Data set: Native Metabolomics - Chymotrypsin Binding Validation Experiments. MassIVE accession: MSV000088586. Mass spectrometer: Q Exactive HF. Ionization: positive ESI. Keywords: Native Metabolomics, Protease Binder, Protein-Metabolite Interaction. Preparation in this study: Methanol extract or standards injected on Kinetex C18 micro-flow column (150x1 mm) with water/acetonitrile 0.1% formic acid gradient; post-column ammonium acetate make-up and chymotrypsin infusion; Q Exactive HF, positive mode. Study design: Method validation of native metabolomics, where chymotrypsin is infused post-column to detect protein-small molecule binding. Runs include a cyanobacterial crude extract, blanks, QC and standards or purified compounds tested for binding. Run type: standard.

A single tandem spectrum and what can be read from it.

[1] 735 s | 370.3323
moz: 52.9184; intensity: 5
moz: 54.9925; intensity: 5
moz: 57.0707; intensity: 7; id: C4H9+
moz: 74.0971; intensity: 100; id: C4H12N+
moz: 88.0761; intensity: 6; id: C4H10NO+
moz: 118.0328; intensity: 5
moz: 129.8407; intensity: 5
moz: 136.0428; intensity: 18
moz: 148.0203; intensity: 5
moz: 191.7735; intensity: 5
moz: 205.2194; intensity: 5
moz: 217.2441; intensity: 26
moz: 303.3247; intensity: 9
moz: 322.6675; intensity: 5
Assignment: Ion formula C22H44NO3+; adduct and structure open.
